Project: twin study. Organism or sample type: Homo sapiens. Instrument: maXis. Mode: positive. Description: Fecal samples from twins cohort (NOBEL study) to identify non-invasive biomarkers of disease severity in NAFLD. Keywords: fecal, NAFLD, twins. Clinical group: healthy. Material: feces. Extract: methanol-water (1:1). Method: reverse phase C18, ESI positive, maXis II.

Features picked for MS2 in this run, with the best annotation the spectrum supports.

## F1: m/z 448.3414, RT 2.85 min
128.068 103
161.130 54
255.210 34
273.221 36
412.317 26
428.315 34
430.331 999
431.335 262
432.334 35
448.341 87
Composition C27H46NO4+; not identified further. Class: Steroids and steroid derivatives. Estimated probability 1.00.
Peaks:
448.341 C27H46NO4+ (precursor)
430.331 C27H44NO3+
161.130 C12H17+
128.068 C6H10NO2+

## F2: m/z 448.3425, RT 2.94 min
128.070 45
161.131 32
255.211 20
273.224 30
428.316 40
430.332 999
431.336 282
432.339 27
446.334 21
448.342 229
Composition C27H46NO4+; not identified further. Class: Steroids and steroid derivatives. Estimated probability 1.00.
Peaks:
448.342 C27H46NO4+ (precursor)
430.332 C27H44NO3+
128.070 C6H10NO2+

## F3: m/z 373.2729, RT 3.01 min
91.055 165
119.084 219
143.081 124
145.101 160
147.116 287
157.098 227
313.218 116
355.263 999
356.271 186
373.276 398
Composition C24H37O3+; not identified further. Estimated probability 0.97.
Peaks:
355.263 C24H35O2+
147.116 C11H15+
145.101 C11H13+
119.084 C9H11+
91.055 C7H7+

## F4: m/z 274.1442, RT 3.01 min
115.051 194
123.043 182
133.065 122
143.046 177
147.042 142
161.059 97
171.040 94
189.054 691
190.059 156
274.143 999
Composition C16H20NO3+; not identified further. Estimated probability 1.00.
Peaks:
274.143 C16H20NO3+ (precursor)
189.054 C11H9O3+
161.059 C10H9O2+
147.042 C9H7O2+
133.065 C9H9O+
123.043 C7H7O2+

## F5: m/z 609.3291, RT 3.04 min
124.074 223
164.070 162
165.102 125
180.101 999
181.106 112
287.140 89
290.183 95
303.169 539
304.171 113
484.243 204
Ion C33H45N4O7+, likely [M+H]+ of C33H44N4O7; structure open. Class: Tetrapyrroles and derivatives. Estimated probability 0.92.
Candidates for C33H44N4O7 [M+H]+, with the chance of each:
CCC1=C(C)C(Cc2[nH]c(Cc3[nH]c(CC4NC(=O)C(C)=C4CCO)c(C)c3CCC(=O)O)c(CCC(=O)O)c2C)NC1=O, p=30%
CC=C1C(=O)NC(Cc2[nH]c(Cc3[nH]c(=CC4NC(=O)C(C)C4CC)c(=CO)c3CCC(=O)O)c(CCC(=O)O)c2C)C1C, p=5%
other, p=65%
Peaks:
303.169 C17H23N2O3+
290.183 C16H24N3O2+
287.140 C21H19O+
180.101 C10H14NO2+
165.102 C9H13N2O+
164.070 C9H10NO2+
124.074 C7H10NO+

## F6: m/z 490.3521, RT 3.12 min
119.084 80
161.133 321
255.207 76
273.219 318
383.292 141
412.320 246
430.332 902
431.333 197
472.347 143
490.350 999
Ion C29H48NO5+, likely [M+H]+ of C29H47NO5; structure open. Class: Steroids and steroid derivatives. Estimated probability 0.90.
Candidates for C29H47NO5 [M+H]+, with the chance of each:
CC(=O)OC1CC(CO)CNC12OC1CC3C4CCC5CC(O)CCC5(C)C4CCC3(C)C1C2C (in silico), p=15%
CC(=O)OC1CCC2(C)C(CCC3C2CCC2(C)C3CC3OC4(NCC(CO)CC4O)C(C)C32)C1 (in silico), p=3%
other, p=82%
Peaks:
490.350 C29H48NO5+ (precursor)
430.332 C27H44NO3+
412.320 C27H42NO2+
383.292 C26H39O2+
273.219 C19H29O+
255.207 C19H27+
119.084 C9H11+

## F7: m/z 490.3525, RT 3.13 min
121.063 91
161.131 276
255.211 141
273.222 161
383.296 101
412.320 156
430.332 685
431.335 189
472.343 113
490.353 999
Ion C29H48NO5+, likely [M+H]+ of C29H47NO5; structure open. Class: Steroids and steroid derivatives. Estimated probability 0.93.
Candidates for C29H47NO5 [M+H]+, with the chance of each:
CC(=O)OC1CC(CO)CNC12OC1CC3C4CCC5CC(O)CCC5(C)C4CCC3(C)C1C2C (in silico), p=15%
CC(=O)OC1CCC2(C)C(CCC3C2CCC2(C)C3CC3OC4(NCC(CO)CC4O)C(C)C32)C1 (in silico), p=3%
other, p=82%
Peaks:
490.353 C29H48NO5+ (precursor)
472.343 C29H46NO4+
430.332 C27H44NO3+
412.320 C27H42NO2+
273.222 C19H29O+
255.211 C19H27+
161.131 C12H17+
121.063 C8H9O+

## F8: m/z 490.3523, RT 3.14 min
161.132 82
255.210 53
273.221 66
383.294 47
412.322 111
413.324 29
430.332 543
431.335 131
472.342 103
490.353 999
Ion C29H48NO5+, likely [M+H]+ of C29H47NO5; structure open. Class: Steroids and steroid derivatives. Estimated probability 0.94.
Candidates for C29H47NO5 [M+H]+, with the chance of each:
CC(=O)OC1CC(CO)CNC12OC1CC3C4CCC5CC(O)CCC5(C)C4CCC3(C)C1C2C (in silico), p=15%
CC(=O)OC1CCC2(C)C(CCC3C2CCC2(C)C3CC3OC4(NCC(CO)CC4O)C(C)C32)C1 (in silico), p=3%
other, p=82%
Peaks:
490.353 C29H48NO5+ (precursor)
472.342 C29H46NO4+
430.332 C27H44NO3+
383.294 C26H39O2+
273.221 C19H29O+
255.210 C19H27+
161.132 C12H17+

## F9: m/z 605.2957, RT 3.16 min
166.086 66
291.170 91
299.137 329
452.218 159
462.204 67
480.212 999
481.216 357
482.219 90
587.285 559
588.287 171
Ion C33H41N4O7+, likely [M+H]+ of C33H40N4O7; structure open. Class: Tetrapyrroles and derivatives. Estimated probability 0.96.
Peaks:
587.285 C33H39N4O6+
462.204 C31H28NO3+
299.137 C17H19N2O3+
166.086 C9H12NO2+

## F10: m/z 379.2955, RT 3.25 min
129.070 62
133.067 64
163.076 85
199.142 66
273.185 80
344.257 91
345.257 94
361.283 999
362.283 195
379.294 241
Ion C22H39N2O3+, likely [M+H]+ of C22H38N2O3; structure open. Estimated probability 0.77.
Peaks:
379.294 C22H39N2O3+ (precursor)
361.283 C22H37N2O2+
344.257 C22H34NO2+
199.142 C10H19N2O2+
129.070 C10H9+

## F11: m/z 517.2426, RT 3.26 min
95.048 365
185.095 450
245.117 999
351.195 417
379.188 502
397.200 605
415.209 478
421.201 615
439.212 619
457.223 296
Ion C28H37O9+, likely [M+H]+ of C28H36O9; structure open. Estimated probability 0.94.
Peaks:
457.223 C26H33O7+
421.201 C26H29O5+
415.209 C24H31O6+
397.200 C24H29O5+
379.188 C24H27O4+
351.195 C23H27O3+
245.117 C15H17O3+
185.095 C13H13O+
95.048 C6H7O+

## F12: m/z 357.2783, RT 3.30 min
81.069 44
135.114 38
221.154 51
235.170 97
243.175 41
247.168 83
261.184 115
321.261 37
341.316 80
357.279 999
Level 4: C24H37O2+.
Peaks:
357.279 C24H37O2+ (precursor)
261.184 C17H25O2+
247.168 C16H23O2+
243.175 C17H23O+
235.170 C15H23O2+
221.154 C14H21O2+
81.069 C6H9+

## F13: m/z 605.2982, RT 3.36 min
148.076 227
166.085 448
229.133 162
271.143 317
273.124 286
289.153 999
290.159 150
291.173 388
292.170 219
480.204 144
Composition C33H41N4O7+; not identified further. Class: Tetrapyrroles and derivatives. Estimated probability 0.92.
Peaks:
292.170 C20H22NO+
291.173 C21H23O+
289.153 C16H21N2O3+
271.143 C16H19N2O2+
229.133 C14H17N2O+
166.085 C9H12NO2+
148.076 C9H10NO+

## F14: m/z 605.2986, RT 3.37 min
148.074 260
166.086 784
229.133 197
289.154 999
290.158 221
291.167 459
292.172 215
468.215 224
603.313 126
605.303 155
Composition C33H41N4O7+; not identified further. Class: Tetrapyrroles and derivatives. Estimated probability 0.92.
Peaks:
468.215 C30H30NO4+
289.154 C16H21N2O3+
229.133 C14H17N2O+
166.086 C9H12NO2+
148.074 C9H10NO+

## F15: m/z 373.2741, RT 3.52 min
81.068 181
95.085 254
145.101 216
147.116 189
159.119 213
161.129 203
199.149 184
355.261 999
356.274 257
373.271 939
Composition C24H37O3+; not identified further. Class: Steroids and steroid derivatives. Estimated probability 0.97.
Peaks:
373.271 C24H37O3+ (precursor)
355.261 C24H35O2+
147.116 C11H15+
145.101 C11H13+
95.085 C7H11+
81.068 C6H9+

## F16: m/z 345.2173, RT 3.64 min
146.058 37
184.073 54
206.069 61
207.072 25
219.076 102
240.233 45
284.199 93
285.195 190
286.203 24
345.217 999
Ion C20H29N2O3+, likely [M+H]+ of C20H28N2O3; structure open. Estimated probability 0.82.
Peaks:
345.217 C20H29N2O3+ (precursor)
285.195 C18H25N2O+
284.199 C19H26NO+
219.076 C11H11N2O3+
184.073 C12H10NO+
146.058 C9H8NO+

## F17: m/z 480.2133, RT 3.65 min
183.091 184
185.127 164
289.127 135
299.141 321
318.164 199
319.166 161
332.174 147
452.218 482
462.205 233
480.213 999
Formula only (level 4): C24H26FN7O3, [M+H]+.
Peaks:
480.213 C24H27FN7O3+ (precursor)
462.205 C24H25FN7O2+
452.218 C23H27FN7O2+
289.127 C14H17N4O3+
185.127 C9H17N2O2+

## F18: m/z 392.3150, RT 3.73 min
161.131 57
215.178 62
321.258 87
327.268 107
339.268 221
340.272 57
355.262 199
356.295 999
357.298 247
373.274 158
Composition C24H42NO3+; not identified further. Class: Steroids and steroid derivatives. Estimated probability 1.00.
Peaks:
356.295 C24H38NO+
339.268 C24H35O+
327.268 C23H35O+
321.258 C24H33+
215.178 C16H23+
161.131 C12H17+

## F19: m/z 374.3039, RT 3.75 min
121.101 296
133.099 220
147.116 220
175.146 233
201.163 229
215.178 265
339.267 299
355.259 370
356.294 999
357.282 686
Composition C24H40NO2+; not identified further. Class: Steroids and steroid derivatives. Estimated probability 0.97.
Candidates, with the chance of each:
CC(CCC(N)=O)C1CCC2C3CC=C4CC(O)CCC4(C)C3CCC12C as [M+H]+, p=6%
CC(CCC(=O)O)C1CCC2C3CCC4CC(N)CCC4(C)C3CC(O)C12C as [M+H-H2O]+, p=5%
CC(CCC(N)=O)C1CCC2C3=CCC4CC(O)CCC4(C)C3CCC21C as [M+H]+, p=4%
other, p=85%
Peaks:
356.294 C24H38NO+
339.267 C24H35O+
215.178 C16H23+
201.163 C15H21+
175.146 C13H19+
147.116 C11H15+
133.099 C10H13+
121.101 C9H13+

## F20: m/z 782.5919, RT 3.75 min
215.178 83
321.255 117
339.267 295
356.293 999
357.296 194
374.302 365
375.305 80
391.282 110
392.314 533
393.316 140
Composition C48H80NO7+; not identified further. Class: Steroids and steroid derivatives. Estimated probability 0.93.
Peaks:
392.314 C24H42NO3+
391.282 C24H39O4+
374.302 C24H40NO2+
356.293 C24H38NO+
339.267 C24H35O+
321.255 C24H33+
215.178 C16H23+

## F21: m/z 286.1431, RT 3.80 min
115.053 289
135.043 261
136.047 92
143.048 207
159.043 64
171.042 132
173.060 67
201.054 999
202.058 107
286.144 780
Tentative: Piperine (C17H19NO3, [M+H]+), O=C(C=CC=Cc1ccc2c(c1)OCO2)N1CCCCC1, or a close isomer. Compound class: Alkaloids and derivatives.
Peaks:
286.144 C17H20NO3+ (precursor)
201.054 C12H9O3+
171.042 C11H7O2+
159.043 C10H7O2+
143.048 C10H7O+
135.043 C8H7O2+
115.053 C9H7+

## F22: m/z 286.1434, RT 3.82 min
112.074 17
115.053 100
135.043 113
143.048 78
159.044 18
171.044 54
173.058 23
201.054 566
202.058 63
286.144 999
[M+H]+ of Piperine (C17H19NO3); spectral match. O=C(C=CC=Cc1ccc2c(c1)OCO2)N1CCCCC1. Compound class: Alkaloids and derivatives.
Peaks:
286.144 C17H20NO3+ (precursor)
201.054 C12H9O3+
173.058 C11H9O2+
171.044 C11H7O2+
159.044 C10H7O2+
143.048 C10H7O+
135.043 C8H7O2+
115.053 C9H7+
112.074 C6H10NO+

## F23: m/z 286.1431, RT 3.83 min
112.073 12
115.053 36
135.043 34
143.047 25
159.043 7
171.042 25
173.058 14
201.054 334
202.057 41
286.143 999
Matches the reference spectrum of Piperine. Formula C17H19NO3, ion [M+H]+, structure O=C(C=CC=Cc1ccc2c(c1)OCO2)N1CCCCC1. No standard was run, so an isomer is possible. Belongs to Alkaloids and derivatives.
Peaks:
286.143 C17H20NO3+ (precursor)
201.054 C12H9O3+
173.058 C11H9O2+
171.042 C11H7O2+
159.043 C10H7O2+
143.047 C10H7O+
135.043 C8H7O2+
115.053 C9H7+

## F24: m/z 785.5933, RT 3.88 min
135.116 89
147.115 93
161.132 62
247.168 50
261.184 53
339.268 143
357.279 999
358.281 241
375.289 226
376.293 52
Composition C48H81O8+; not identified further. Class: Steroids and steroid derivatives. Estimated probability 1.00.
Candidates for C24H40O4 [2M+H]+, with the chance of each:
ChenoDeoxyCholic acid, CC(CCC(=O)O)C1CCC2C3C(O)CC4CC(O)CCC4(C)C3CCC12C, p=30%
Hyodeoxycholic acid, CC(CCC(=O)O)C1CCC2C3CC(O)C4CC(O)CCC4(C)C3CCC12C, p=6%
other, p=64%
Peaks:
375.289 C24H39O3+
357.279 C24H37O2+
339.268 C24H35O+
261.184 C17H25O2+
247.168 C16H23O2+
161.132 C12H17+
147.115 C11H15+
135.116 C10H15+

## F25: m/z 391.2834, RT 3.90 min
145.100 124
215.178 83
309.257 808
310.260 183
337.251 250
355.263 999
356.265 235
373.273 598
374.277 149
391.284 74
[M+H]+, C24H38O4, CC(CCC(=O)O)C1CCC2C3CCC4CC(O)CCC4(C)C3CC(=O)C12C, 12-Ketolithocholic acid [level 2]. (Steroids and steroid derivatives).
Peaks:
391.284 C24H39O4+ (precursor)
373.273 C24H37O3+
355.263 C24H35O2+
337.251 C24H33O+
309.257 C23H33+
215.178 C16H23+
145.100 C11H13+

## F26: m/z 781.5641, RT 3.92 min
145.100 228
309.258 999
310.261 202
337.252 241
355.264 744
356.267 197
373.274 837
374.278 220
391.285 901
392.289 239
Composition C48H77O8+; not identified further. Class: Steroids and steroid derivatives. Estimated probability 1.00.
Peaks:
391.285 C24H39O4+
355.264 C24H35O2+
337.252 C24H33O+
309.258 C23H33+
145.100 C11H13+

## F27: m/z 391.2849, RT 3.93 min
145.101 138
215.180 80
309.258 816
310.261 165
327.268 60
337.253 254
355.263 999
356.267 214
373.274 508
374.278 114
[M+H]+, C24H38O4, CC(CCC(=O)O)C1CCC2C3CCC4CC(O)CCC4(C)C3CC(=O)C12C, 12-Ketolithocholic acid [level 2]. Class: Steroids and steroid derivatives.
Peaks:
373.274 C24H37O3+
355.263 C24H35O2+
327.268 C23H35O+
309.258 C23H33+
215.180 C16H23+
145.101 C11H13+

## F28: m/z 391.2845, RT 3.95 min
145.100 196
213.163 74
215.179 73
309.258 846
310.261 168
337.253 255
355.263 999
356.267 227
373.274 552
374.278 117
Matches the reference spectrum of 12-Ketolithocholic acid. Formula C24H38O4, ion [M+H]+, structure C1CC2C3CCC4CC(O)CCC4(C)C3CC(=O)C2(C)C1C(C)CCC(=O)O. Class: Steroids and steroid derivatives.
Peaks:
373.274 C24H37O3+
355.263 C24H35O2+
309.258 C23H33+
215.179 C16H23+
213.163 C16H21+
145.100 C11H13+

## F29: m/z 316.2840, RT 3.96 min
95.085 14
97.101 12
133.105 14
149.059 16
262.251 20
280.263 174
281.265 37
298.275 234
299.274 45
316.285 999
Ion C18H38NO3+, likely [M+H]+ of C18H37NO3; structure open. Estimated probability 0.96.
Peaks:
316.285 C18H38NO3+ (precursor)
298.275 C18H36NO2+
280.263 C18H34NO+
262.251 C18H32N+
97.101 C7H13+
95.085 C7H11+

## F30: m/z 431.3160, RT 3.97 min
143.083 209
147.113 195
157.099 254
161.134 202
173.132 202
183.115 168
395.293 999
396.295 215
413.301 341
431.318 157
Composition C27H43O4+; not identified further. Estimated probability 0.96.
Peaks:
413.301 C27H41O3+
395.293 C27H39O2+
183.115 C14H15+
173.132 C13H17+
157.099 C12H13+
143.083 C11H11+

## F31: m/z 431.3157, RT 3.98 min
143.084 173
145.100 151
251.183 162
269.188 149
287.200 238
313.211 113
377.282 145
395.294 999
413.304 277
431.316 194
Composition C27H43O4+; not identified further. Estimated probability 0.98.
Candidates, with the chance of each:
Cryptogenin, CC(CO)CCC(=O)C(C)C1C(=O)CC2C3CC=C4CC(O)CCC4(C)C3CCC21C as [M+H]+, p=7%
CC1=C(CCC(C)CO)OC2CC3C4CCC5CC(O)CCC5(C)C4CC(=O)C3(C)C12 as [M+H]+, p=4%
CC(CCCC(C)C1CCC2C3C(O)CC4CC(O)C(O)CC4(C)C3CC(O)C12C)C(=O)O as [M+H-2H2O]+, p=3%
other, p=86%
Peaks:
431.316 C27H43O4+ (precursor)
413.304 C27H41O3+
395.294 C27H39O2+
377.282 C27H37O+
287.200 C19H27O2+
269.188 C19H25O+
145.100 C11H13+
143.084 C11H11+

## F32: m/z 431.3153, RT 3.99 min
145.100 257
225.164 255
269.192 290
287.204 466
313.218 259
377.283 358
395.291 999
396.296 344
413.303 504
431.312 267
Composition C27H43O4+; not identified further. Class: Steroids and steroid derivatives. Estimated probability 1.00.
Peaks:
431.312 C27H43O4+ (precursor)
413.303 C27H41O3+
395.291 C27H39O2+
377.283 C27H37O+
145.100 C11H13+

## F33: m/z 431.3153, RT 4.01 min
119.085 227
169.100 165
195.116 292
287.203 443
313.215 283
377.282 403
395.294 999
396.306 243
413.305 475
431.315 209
Composition C27H43O4+; not identified further. Estimated probability 0.97.
Peaks:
431.315 C27H43O4+ (precursor)
413.305 C27H41O3+
395.294 C27H39O2+
377.282 C27H37O+
313.215 C21H29O2+
195.116 C15H15+
169.100 C13H13+
119.085 C9H11+

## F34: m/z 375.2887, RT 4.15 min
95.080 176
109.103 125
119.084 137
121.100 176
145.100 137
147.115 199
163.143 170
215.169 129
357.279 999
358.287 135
Composition C24H39O3+; not identified further. Class: Steroids and steroid derivatives. Estimated probability 1.00.
Peaks:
357.279 C24H37O2+
147.115 C11H15+
145.100 C11H13+
121.100 C9H13+
119.084 C9H11+

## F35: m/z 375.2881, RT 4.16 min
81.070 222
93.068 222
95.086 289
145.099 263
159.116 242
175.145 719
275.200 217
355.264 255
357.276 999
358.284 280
Composition C24H39O3+; not identified further. Class: Steroids and steroid derivatives. Estimated probability 1.00.
Peaks:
357.276 C24H37O2+
275.200 C18H27O2+
175.145 C13H19+
159.116 C12H15+
145.099 C11H13+
95.086 C7H11+
81.070 C6H9+

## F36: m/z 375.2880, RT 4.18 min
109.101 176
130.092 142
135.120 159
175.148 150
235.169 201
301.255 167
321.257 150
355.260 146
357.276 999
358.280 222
Composition C24H39O3+; not identified further. Class: Steroids and steroid derivatives. Estimated probability 0.99.
Peaks:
357.276 C24H37O2+
321.257 C24H33+
235.169 C15H23O2+
175.148 C13H19+
109.101 C8H13+

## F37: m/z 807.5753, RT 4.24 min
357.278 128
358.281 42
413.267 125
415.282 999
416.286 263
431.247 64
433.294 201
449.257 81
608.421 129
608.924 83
Composition C48H80NaO8+; not identified further. Class: Steroids and steroid derivatives. Estimated probability 1.00.
Peaks:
433.294 C26H41O5+
357.278 C24H37O2+

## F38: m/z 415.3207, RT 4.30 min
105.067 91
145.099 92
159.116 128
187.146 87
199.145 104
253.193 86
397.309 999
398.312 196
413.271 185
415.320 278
Composition C27H43O3+; not identified further. Class: Steroids and steroid derivatives. Estimated probability 1.00.
Peaks:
415.320 C27H43O3+ (precursor)
397.309 C27H41O2+
253.193 C19H25+
199.145 C15H19+
187.146 C14H19+
159.116 C12H15+
145.099 C11H13+
